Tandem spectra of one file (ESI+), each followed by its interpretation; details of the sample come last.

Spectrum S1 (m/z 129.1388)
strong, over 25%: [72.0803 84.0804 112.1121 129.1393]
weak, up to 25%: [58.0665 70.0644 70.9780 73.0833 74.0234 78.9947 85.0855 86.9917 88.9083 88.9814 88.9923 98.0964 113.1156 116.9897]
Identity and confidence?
Composition C7H17N2+; not identified further. Class: Organonitrogen compounds. RT 59 s.
Fragment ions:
70.0644: C4H8N+ (C3H9N lost)
72.0803: C4H10N+ (C3H7N lost)
84.0804: C5H10N+ (C2H7N lost)
98.0964: C6H12N+ (CH5N lost)
112.1121: C7H14N+ (NH3 lost)
129.1393: C7H17N2+ precursor
Structure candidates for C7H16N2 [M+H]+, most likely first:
3-pyrrolidin-1-ylpropan-1-amine, NCCCN1CCCC1, p=38%
other, p=62%

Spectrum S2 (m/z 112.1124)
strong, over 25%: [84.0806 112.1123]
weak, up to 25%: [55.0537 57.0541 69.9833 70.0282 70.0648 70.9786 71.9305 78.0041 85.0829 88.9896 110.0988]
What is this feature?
Composition C7H14N+; not identified further. Possibly formed in the source. RT 60 s.
Fragment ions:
55.0537: C4H7+ (C3H7N lost)
70.0648: C4H8N+ (C3H6 lost)
84.0806: C5H10N+ (C2H4 lost)
112.1123: C7H14N+ precursor

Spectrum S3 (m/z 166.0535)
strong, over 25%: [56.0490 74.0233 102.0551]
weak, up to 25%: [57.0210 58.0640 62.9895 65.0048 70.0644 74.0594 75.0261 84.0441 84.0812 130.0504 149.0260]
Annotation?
C5H11NO3S, seen as [M+H]+. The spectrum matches Methionine sulfoxide, C[S+]([O-])CCC(N)C(=O)O (MSI level 2). Belongs to Organic acids and derivatives / Carboxylic acids and derivatives. RT 73 s.
Fragment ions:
56.0490: C3H6N+
62.9895: CH3OS+
65.0048: CH5OS+
74.0233: C2H4NO2+ (C3H8OS lost)
74.0594: C3H8NO+ (C2H4O2S lost)
84.0441: C4H6NO+ (CH6O2S lost)
102.0551: C4H8NO2+ (*CCC(N)C(=O)O)
149.0260: C5H9O3S+ (NH3 lost)

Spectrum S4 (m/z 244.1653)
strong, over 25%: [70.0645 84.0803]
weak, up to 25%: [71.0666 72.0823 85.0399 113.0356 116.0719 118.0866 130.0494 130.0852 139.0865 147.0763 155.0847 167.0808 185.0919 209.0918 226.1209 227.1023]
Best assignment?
Composition C11H22N3O3+; not identified further. Class: Carboxylic acids and derivatives. Possibly formed in the source. RT 75 s.
Fragment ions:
70.0645: C4H8N+
84.0803: C5H10N+
85.0399: C3H5N2O+
113.0356: C4H5N2O2+
118.0866: C5H12NO2+
130.0494: C5H8NO3+
139.0865: C7H11N2O+
147.0763: C5H11N2O3+ (C6H11N lost)
167.0808: C8H11N2O2+ (C3H11NO lost)
185.0919: C8H13N2O3+ (C3H9N lost)

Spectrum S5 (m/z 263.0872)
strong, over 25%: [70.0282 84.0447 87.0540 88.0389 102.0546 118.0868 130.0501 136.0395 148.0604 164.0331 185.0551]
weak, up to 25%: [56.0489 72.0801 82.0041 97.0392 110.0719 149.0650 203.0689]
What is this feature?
Formula C9H14N2O7, ion [M+H]+. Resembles Asp-Glu (NC(CC(=O)O)C(O)=NC(CCC(=O)O)C(=O)O) but not peak for peak; possibly an isomer. Compound class: Carboxylic acids and derivatives. RT 76 s.
Fragment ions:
70.0282: C3H4NO+
84.0447: C4H6NO+
88.0389: C3H6NO2+
102.0546: C4H8NO2+
130.0501: C5H8NO3+
136.0395: C7H6NO2+
148.0604: C5H10NO4+
185.0551: C7H9N2O4+ (C2H6O3 lost)

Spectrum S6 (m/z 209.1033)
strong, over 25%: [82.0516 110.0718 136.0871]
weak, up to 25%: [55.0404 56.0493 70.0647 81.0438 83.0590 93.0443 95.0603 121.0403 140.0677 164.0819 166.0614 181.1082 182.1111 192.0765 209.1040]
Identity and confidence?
C9H13N4O2+; most likely C9H12N4O2 as [M+H]+. No structure assigned. Class: Carboxylic acids and derivatives. RT 76 s.
Fragment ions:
56.0493: C3H6N+
70.0647: C4H8N+
93.0443: C5H5N2+
95.0603: C5H7N2+
110.0718: C5H8N3+ (C4H5NO2 lost)
121.0403: C6H5N2O+ (C3H8N2O lost)
136.0871: C7H10N3+ (C2H3NO2 lost)
166.0614: C7H8N3O2+ (C2H5N lost)
181.1082: C8H13N4O+ (CO lost)
192.0765: C9H10N3O2+ (NH3 lost)
209.1040: C9H13N4O2+ precursor
Structure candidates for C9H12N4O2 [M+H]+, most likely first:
3-(1H-imidazol-5-ylmethyl)-6-methylpiperazine-2,5-dione, CC1NC(=O)C(Cc2cnc[nH]2)NC1=O (in silico), p=15%
CC1N=C(C(N)Cc2cnc[nH]2)OC1=O (in silico), p=3%
other, p=82%

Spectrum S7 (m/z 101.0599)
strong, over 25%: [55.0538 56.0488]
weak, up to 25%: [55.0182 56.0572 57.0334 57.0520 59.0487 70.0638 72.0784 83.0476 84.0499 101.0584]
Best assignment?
C5H9O2+; most likely C5H8O2 as [M+H]+. No structure assigned. RT 77 s.
Fragment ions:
55.0538: C4H7+ (CH2O2 lost)
59.0487: C3H7O+ (C2H2O lost)
Structure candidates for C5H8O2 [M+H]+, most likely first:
5-valerolactone, O=C1CCCCO1, p=48%
4-pentenoic acid, C=CCCC(=O)O, p=5%
Gamma-Valerolactone, CC1CCC(=O)O1, p=5%
Glutaraldehyde, O=CCCCC=O, p=3%
other, p=39%

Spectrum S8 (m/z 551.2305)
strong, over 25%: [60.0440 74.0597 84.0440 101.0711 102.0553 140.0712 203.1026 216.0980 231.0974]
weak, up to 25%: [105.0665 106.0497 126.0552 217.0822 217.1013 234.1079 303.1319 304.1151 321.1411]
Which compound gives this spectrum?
C20H35N6O12+; most likely C20H34N6O12 as [M+H]+. No structure assigned. Class: Carboxylic acids and derivatives. RT 80 s.
Fragment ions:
60.0440: C2H6NO+
74.0597: C3H8NO+
84.0440: C4H6NO+
101.0711: C4H9N2O+
102.0553: C4H8NO2+
105.0665: C3H9N2O2+
106.0497: C3H8NO3+
126.0552: C6H8NO2+
140.0712: C7H10NO2+
203.1026: C8H15N2O4+
216.0980: C8H14N3O4+
217.0822: C8H13N2O5+
231.0974: C9H15N2O5+
234.1079: C8H16N3O5+
304.1151: C11H18N3O7+
321.1411: C11H21N4O7+
Structure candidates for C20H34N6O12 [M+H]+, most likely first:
CC(O)C(N)C(=O)NC(CCC(=O)O)C(=O)NC(CO)C(=O)NC(CCC(N)=O)C(=O)NC(CO)C(=O)O (in silico), p=11%
other, p=89%

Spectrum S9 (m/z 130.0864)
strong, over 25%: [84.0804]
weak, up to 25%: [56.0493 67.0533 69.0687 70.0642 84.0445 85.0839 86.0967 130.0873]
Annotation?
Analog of N-Methylisoleucine (CCC(C)C(NC)C(=O)O); mass difference -16.0313, -CH4. That gives C6H11NO2 ([M+H]+). Treat the relationship as a lead only. RT 80 s.
Fragment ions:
56.0493: C3H6N+ (C3H6O2 lost)
84.0804: C5H10N+ (CH2O2 lost)
130.0873: C6H12NO2+ precursor

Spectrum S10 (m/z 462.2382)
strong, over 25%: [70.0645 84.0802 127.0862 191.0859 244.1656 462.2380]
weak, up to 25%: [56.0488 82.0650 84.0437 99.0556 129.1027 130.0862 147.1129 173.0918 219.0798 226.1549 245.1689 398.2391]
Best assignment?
C19H36N5O6S+; most likely C19H35N5O6S as [M+H]+. No structure assigned. Class: Polypeptides. RT 81 s.
Fragment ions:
56.0488: C3H6N+
70.0645: C4H8N+
82.0650: C5H8N+
84.0437: C4H6NO+
84.0802: C5H10N+
99.0556: C4H7N2O+
127.0862: C6H11N2O+
129.1027: C6H13N2O+
130.0862: C6H12NO2+
147.1129: C6H15N2O2+
173.0918: C7H13N2O3+
226.1549: C11H20N3O2+
244.1656: C11H22N3O3+
398.2391: C18H32N5O5+ (CH4OS lost)
462.2380: C19H36N5O6S+ precursor
Structure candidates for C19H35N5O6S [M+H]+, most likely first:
CC(NC(=O)C(N)CCS(C)=O)C(=O)N1CCCC1C(=O)NC(CCCCN)C(=O)O (in silico), p=13%
other, p=87%

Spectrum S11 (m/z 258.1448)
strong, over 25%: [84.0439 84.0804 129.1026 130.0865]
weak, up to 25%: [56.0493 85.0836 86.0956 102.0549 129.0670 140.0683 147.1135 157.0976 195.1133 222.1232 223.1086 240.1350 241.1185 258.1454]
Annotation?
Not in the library, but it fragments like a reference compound (NC(CCCCNC(=O)CCC(N)C(=O)O)C(=O)O) offset by -18.0106 = -H2O. Ion formula C11H20N3O4+. The scaffold is a hypothesis. RT 81 s.
Fragment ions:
56.0493: C3H6N+
84.0439: C4H6NO+
84.0804: C5H10N+
102.0549: C4H8NO2+
129.1026: C6H13N2O+
130.0865: C6H12NO2+
147.1135: C6H15N2O2+
195.1133: C10H15N2O2+ (CH5NO2 lost)
240.1350: C11H18N3O3+ (H2O lost)
241.1185: C11H17N2O4+ (NH3 lost)
258.1454: C11H20N3O4+ precursor

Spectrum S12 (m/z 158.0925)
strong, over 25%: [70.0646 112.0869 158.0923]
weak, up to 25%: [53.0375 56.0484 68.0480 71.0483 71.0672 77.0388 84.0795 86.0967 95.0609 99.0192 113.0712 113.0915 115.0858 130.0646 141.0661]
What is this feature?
C6H12N3O2+; most likely C6H11N3O2 as [M+H]+. No structure assigned. Class: Carboxylic acids and derivatives. RT 84 s.
Fragment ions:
70.0646: C4H8N+ (C2H4N2O2 lost)
71.0483: C4H7O+ (C2H5N3O lost)
95.0609: C5H7N2+ (CH5NO2 lost)
99.0192: C3H3N2O2+ (C3H9N lost)
112.0869: C5H10N3+ (CH2O2 lost)
113.0712: C5H9N2O+ (CH3NO lost)
115.0858: C5H11N2O+ (HNCO lost)
141.0661: C6H9N2O2+ (NH3 lost)
158.0923: C6H12N3O2+ precursor
Structure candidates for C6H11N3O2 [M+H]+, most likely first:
2-amino-5-(cyanoamino)pentanoic acid, N#CNCCCC(N)C(=O)O, p=30%
NC1=NCCCC(C(=O)O)N1, p=23%
2-amino-2-(propyliminomethylimino)acetic acid, CCCN=CN=C(N)C(=O)O, p=4%
other, p=43%

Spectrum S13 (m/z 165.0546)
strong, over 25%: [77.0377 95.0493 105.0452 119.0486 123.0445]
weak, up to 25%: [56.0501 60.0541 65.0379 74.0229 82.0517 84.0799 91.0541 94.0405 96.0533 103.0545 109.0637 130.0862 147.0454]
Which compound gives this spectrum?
Composition C9H9O3+; not identified further. RT 86 s.
Fragment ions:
65.0379: C5H5+
77.0377: C6H5+ (C3H4O3 lost)
91.0541: C7H7+ (C2H2O3 lost)
95.0493: C6H7O+ (C3H2O2 lost)
103.0545: C8H7+ (CH2O3 lost)
119.0486: C8H7O+ (CH2O2 lost)
123.0445: C7H7O2+ (C2H2O lost)

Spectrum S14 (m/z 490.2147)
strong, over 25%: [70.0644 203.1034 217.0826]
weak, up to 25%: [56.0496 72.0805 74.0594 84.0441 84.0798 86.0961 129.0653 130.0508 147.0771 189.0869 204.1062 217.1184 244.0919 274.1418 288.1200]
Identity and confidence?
C19H32N5O10+; most likely C19H31N5O10 as [M+H]+. No structure assigned. Class: Polypeptides. RT 88 s.
Fragment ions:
56.0496: C3H6N+
70.0644: C4H8N+
72.0805: C4H10N+
74.0594: C3H8NO+
84.0441: C4H6NO+
86.0961: C5H12N+
129.0653: C5H9N2O2+
130.0508: C5H8NO3+
147.0771: C5H11N2O3+
189.0869: C7H13N2O4+
203.1034: C8H15N2O4+
217.0826: C8H13N2O5+
217.1184: C9H17N2O4+
244.0919: C9H14N3O5+
288.1200: C11H18N3O6+

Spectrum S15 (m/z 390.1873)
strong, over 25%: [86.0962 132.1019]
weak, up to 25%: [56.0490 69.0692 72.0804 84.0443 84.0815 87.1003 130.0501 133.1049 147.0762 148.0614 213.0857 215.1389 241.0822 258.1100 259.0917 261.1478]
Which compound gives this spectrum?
C16H28N3O8+; most likely C16H27N3O8 as [M+H]+. No structure assigned. RT 89 s.
Fragment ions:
69.0692: C5H9+
84.0443: C4H6NO+
86.0962: C5H12N+
130.0501: C5H8NO3+
132.1019: C6H14NO2+
241.0822: C10H13N2O5+
259.0917: C10H15N2O6+
Structure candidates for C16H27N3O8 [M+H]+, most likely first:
Glu-Glu-Ile, CCC(C)C(NC(=O)C(CCC(=O)O)NC(=O)C(N)CCC(=O)O)C(=O)O, p=30%
Glu-Glu-Leu, CC(C)CC(NC(=O)C(CCC(=O)O)NC(=O)C(N)CCC(=O)O)C(=O)O, p=10%
Glu-Ile-Glu, CCC(C)C(NC(=O)C(N)CCC(=O)O)C(=O)NC(CCC(=O)O)C(=O)O, p=3%
other, p=57%

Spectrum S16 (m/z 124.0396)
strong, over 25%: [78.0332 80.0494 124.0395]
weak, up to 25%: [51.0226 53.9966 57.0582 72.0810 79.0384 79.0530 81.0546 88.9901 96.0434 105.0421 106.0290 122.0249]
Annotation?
Level 2: nicotinic acid | C6H5NO2 | [M+H]+ | O=C(O)c1cccnc1 Ambiguous: Isonicotinic acid (O=C(O)c1ccncc1) fits too. Compound class: Organoheterocyclic compounds > Pyridines and derivatives. RT 92 s.
Fragment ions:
78.0332: C5H4N+ (CH2O2 lost)
80.0494: C5H6N+ (CO2 lost)
106.0290: C6H4NO+ (H2O lost)
124.0395: C6H6NO2+ precursor

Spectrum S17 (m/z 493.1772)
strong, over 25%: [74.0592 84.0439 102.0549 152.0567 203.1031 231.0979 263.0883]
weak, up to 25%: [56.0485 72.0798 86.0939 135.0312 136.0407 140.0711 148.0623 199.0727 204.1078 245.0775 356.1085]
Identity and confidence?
C18H29N4O12+; most likely C18H28N4O12 as [M+H]+. No structure assigned. Class: Polypeptides. RT 101 s.
Fragment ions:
74.0592: C3H8NO+
84.0439: C4H6NO+
102.0549: C4H8NO2+
140.0711: C7H10NO2+
148.0623: C8H8N2O+•
203.1031: C8H15N2O4+
231.0979: C9H15N2O5+
245.0775: C9H13N2O6+
263.0883: C9H15N2O7+
356.1085: C14H18N3O8+
Structure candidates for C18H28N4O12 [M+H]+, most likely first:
CC(O)C(N)C(=O)NC(CCC(=O)O)C(=O)NC(CC(=O)O)C(=O)NC(CCC(=O)O)C(=O)O (in silico), p=14%
other, p=86%

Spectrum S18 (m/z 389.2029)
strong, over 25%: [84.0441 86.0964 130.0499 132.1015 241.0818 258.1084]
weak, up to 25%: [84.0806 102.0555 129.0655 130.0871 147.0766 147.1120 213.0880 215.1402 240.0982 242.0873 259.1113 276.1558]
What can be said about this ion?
C16H29N4O7+; most likely C16H28N4O7 as [M+H]+. No structure assigned. RT 103 s.
Fragment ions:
84.0441: C4H6NO+
84.0806: C5H10N+
86.0964: C5H12N+
102.0555: C4H8NO2+
129.0655: C5H9N2O2+
130.0499: C5H8NO3+
130.0871: C6H12NO2+
132.1015: C6H14NO2+
147.0766: C5H11N2O3+
147.1120: C6H15N2O2+
213.0880: C9H13N2O4+
215.1402: C10H19N2O3+
240.0982: C10H14N3O4+
241.0818: C10H13N2O5+
258.1084: C10H16N3O5+
276.1558: C11H22N3O5+
Structure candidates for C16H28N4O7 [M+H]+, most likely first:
Glu-Gln-Leu, CC(C)CC(NC(=O)C(CCC(N)=O)NC(=O)C(N)CCC(=O)O)C(=O)O, p=13%
other, p=87%

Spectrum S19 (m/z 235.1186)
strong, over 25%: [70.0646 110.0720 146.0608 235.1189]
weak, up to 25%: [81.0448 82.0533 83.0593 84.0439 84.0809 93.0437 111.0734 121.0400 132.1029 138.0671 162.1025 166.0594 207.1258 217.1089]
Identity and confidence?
Composition C11H15N4O2+; not identified further. Class: Carboxylic acids and derivatives. RT 103 s.
Fragment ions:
70.0646: C4H8N+
81.0448: C4H5N2+
84.0439: C4H6NO+
84.0809: C5H10N+
110.0720: C5H8N3+
121.0400: C6H5N2O+
138.0671: C6H8N3O+ (C5H7NO lost)
146.0608: C9H8NO+ (C2H7N3O lost)
162.1025: C9H12N3+ (C2H3NO2 lost)
217.1089: C11H13N4O+ (H2O lost)
235.1189: C11H15N4O2+ precursor

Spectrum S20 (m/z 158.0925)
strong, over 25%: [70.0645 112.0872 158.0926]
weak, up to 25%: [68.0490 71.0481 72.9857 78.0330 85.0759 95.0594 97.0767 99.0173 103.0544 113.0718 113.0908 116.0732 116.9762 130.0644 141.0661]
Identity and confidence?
C6H12N3O2+; most likely C6H11N3O2 as [M+H]+. No structure assigned. Class: Carboxylic acids and derivatives. RT 110 s.
Fragment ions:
70.0645: C4H8N+ (C2H4N2O2 lost)
78.0330: C5H4N+ (CH8N2O2 lost)
85.0759: C4H9N2+ (C2H3NO2 lost)
112.0872: C5H10N3+ (CH2O2 lost)
113.0718: C5H9N2O+ (CH3NO lost)
141.0661: C6H9N2O2+ (NH3 lost)
158.0926: C6H12N3O2+ precursor
Structure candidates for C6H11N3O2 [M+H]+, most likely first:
2-amino-5-(cyanoamino)pentanoic acid, N#CNCCCC(N)C(=O)O, p=30%
NC1=NCCCC(C(=O)O)N1, p=23%
2-amino-2-(propyliminomethylimino)acetic acid, CCCN=CN=C(N)C(=O)O, p=4%
other, p=43%

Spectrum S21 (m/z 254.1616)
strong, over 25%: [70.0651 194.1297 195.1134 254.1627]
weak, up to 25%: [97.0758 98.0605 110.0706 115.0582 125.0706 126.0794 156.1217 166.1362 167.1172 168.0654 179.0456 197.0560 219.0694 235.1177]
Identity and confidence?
C11H20N5O2+; most likely C11H19N5O2 as [M+H]+. No structure assigned. Class: Carboxylic acids and derivatives. RT 111 s.
Fragment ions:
70.0651: C4H8N+
97.0758: C5H9N2+
98.0605: C5H8NO+
110.0706: C5H8N3+
125.0706: C6H9N2O+
167.1172: C9H15N2O+ (C2H5N3O lost)
194.1297: C10H16N3O+ (CH4N2O lost)
195.1134: C10H15N2O2+ (CH5N3 lost)
254.1627: C11H20N5O2+ precursor
Structure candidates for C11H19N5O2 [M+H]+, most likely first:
Verpacamide A, NC(N)=NCCCC1NC(=O)C2CCCN2C1=O, p=36%
other, p=64%

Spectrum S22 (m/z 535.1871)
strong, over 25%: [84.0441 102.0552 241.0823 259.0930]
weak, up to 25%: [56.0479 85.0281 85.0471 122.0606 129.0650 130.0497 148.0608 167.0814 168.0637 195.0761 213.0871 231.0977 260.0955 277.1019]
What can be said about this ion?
C20H31N4O13+; most likely C20H30N4O13 as [M+H]+. No structure assigned. RT 112 s.
Fragment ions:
84.0441: C4H6NO+
85.0281: C4H5O2+
102.0552: C4H8NO2+
122.0606: C7H8NO+
129.0650: C5H9N2O2+
130.0497: C5H8NO3+
148.0608: C5H10NO4+
167.0814: C8H11N2O2+
195.0761: C9H11N2O3+
213.0871: C9H13N2O4+
231.0977: C9H15N2O5+
241.0823: C10H13N2O5+
259.0930: C10H15N2O6+
Structure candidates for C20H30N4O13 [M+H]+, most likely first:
NC(CCC(=O)O)C(=O)NC(CCC(=O)O)C(=O)NC(CCC(=O)O)C(=O)NC(CCC(=O)O)C(=O)O (in silico), p=12%
NC(CCC(=O)NC(CCC(=O)O)C(=O)NC(CCC(=O)NC(CCC(=O)O)C(=O)O)C(=O)O)C(=O)O, p=6%
NC(CCC(=O)O)C(=O)NC(CCC(=O)NC(CCC(=O)NC(CCC(=O)O)C(=O)O)C(=O)O)C(=O)O, p=3%
other, p=79%

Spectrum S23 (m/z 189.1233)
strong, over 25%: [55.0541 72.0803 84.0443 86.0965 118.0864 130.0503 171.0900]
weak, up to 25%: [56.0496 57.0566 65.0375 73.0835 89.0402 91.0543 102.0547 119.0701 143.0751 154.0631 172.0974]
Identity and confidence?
C8H17N2O3+; most likely C8H16N2O3 as [M+H]+. No structure assigned. RT 113 s.
Fragment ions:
55.0541: C4H7+
56.0496: C3H6N+
72.0803: C4H10N+
84.0443: C4H6NO+
86.0965: C5H12N+
91.0543: C7H7+ (CH10N2O3 lost)
102.0547: C4H8NO2+ (C4H9NO lost)
118.0864: C5H12NO2+ (C3H5NO lost)
119.0701: C5H11O3+ (C3H6N2 lost)
130.0503: C5H8NO3+ (C3H9N lost)
172.0974: C8H14NO3+ (NH3 lost)

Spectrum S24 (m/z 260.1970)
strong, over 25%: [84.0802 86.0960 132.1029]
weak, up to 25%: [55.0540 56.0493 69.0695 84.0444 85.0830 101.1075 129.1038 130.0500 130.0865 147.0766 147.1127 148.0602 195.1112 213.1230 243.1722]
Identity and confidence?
C12H26N3O3+; most likely C12H25N3O3 as [M+H]+. No structure assigned. Class: Carboxylic acids and derivatives. RT 114 s.
Fragment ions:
56.0493: C3H6N+
84.0444: C4H6NO+
84.0802: C5H10N+
86.0960: C5H12N+
101.1075: C5H13N2+
130.0500: C5H8NO3+
132.1029: C6H14NO2+
147.1127: C6H15N2O2+

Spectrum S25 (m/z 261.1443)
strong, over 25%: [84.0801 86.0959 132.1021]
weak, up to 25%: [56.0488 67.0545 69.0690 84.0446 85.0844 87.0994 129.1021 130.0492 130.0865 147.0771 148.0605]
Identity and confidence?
C11H21N2O5+; most likely C11H20N2O5 as [M+H]+. No structure assigned. Class: Carboxylic acids and derivatives. RT 115 s.
Fragment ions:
69.0690: C5H9+
84.0801: C5H10N+
86.0959: C5H12N+
130.0492: C5H8NO3+
132.1021: C6H14NO2+
147.0771: C5H11N2O3+
148.0605: C5H10NO4+
Structure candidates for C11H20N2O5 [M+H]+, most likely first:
gamma-Glutamylleucine, CC(C)CC(NC(=O)CCC(N)C(=O)O)C(=O)O, p=22%
gamma-Glu-Ile, CCC(C)C(NC(=O)CCC(N)C(=O)O)C(=O)O, p=9%
2-[[(4S)-4-amino-4-carboxybutanoyl]amino]hexanoic acid, CCCCC(NC(=O)CCC(N)C(=O)O)C(=O)O, p=5%
Glu-Leu, CC(C)CC(NC(=O)C(N)CCC(=O)O)C(=O)O, p=4%
other, p=60%

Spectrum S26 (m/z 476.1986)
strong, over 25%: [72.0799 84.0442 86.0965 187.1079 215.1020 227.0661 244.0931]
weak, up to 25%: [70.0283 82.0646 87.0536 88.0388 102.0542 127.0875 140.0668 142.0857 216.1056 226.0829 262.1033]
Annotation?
C18H30N5O10+; most likely C18H29N5O10 as [M+H]+. No structure assigned. Class: Polypeptides. RT 118 s.
Fragment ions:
70.0283: C3H4NO+
72.0799: C4H10N+
82.0646: C5H8N+
84.0442: C4H6NO+
86.0965: C5H12N+
88.0388: C3H6NO2+
102.0542: C4H8NO2+
127.0875: C6H11N2O+
142.0857: C7H12NO2+
187.1079: C8H15N2O3+
215.1020: C9H15N2O4+
226.0829: C9H12N3O4+
227.0661: C9H11N2O5+
244.0931: C9H14N3O5+
262.1033: C9H16N3O6+
Structure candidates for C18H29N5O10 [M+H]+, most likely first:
CC(C)C(NC(=O)C(N)CC(=O)O)C(=O)NC(CCC(=O)O)C(=O)NC(CC(N)=O)C(=O)O (in silico), p=20%
other, p=80%

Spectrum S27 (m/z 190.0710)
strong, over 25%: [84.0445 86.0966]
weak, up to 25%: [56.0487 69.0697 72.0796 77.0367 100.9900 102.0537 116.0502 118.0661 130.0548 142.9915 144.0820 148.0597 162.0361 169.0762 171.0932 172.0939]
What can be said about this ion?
C7H12NO5+; most likely C7H11NO5 as [M+H]+. No structure assigned. Class: Carboxylic acids and derivatives. RT 118 s.
Fragment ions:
56.0487: C3H6N+
69.0697: C5H9+
84.0445: C4H6NO+
148.0597: C5H10NO4+ (C2H2O lost)
Structure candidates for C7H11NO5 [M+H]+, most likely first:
N-acetyl-dl-glutamic acid, CC(=O)NC(CCC(=O)O)C(=O)O, p=26%
NC(C=CC(O)CC(=O)O)C(=O)O (in silico), p=3%
other, p=71%

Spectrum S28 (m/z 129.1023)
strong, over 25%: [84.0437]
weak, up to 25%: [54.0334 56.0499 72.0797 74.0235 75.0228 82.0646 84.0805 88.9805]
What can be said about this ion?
Composition C6H13N2O+; not identified further. Possibly formed in the source. RT 119 s.
Fragment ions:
54.0334: C3H4N+ (C3H9NO lost)
56.0499: C3H6N+ (C3H7NO lost)
84.0437: C4H6NO+ (C2H7N lost)
84.0805: C5H10N+ (CH3NO lost)

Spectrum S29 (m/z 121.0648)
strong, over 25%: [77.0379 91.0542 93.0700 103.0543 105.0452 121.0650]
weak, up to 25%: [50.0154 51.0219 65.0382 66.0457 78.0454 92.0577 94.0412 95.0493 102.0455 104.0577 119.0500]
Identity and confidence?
Composition C8H9O+; not identified further. RT 121 s.
Fragment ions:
65.0382: C5H5+ (C3H4O lost)
77.0379: C6H5+ (C2H4O lost)
91.0542: C7H7+ (CH2O lost)
93.0700: C7H9+ (CO lost)
95.0493: C6H7O+ (C2H2 lost)
103.0543: C8H7+ (H2O lost)

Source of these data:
Organism or sample type: Pseudomonas aeruginosa
Mass spectrometer: timsTOF Pro
Medium: LB medium
Extract: methanol
Time: grown to OD600 about 2
Method: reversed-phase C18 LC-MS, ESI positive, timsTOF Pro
Strain: isolate ZG8510487
Material: bacterial cell pellet
Study: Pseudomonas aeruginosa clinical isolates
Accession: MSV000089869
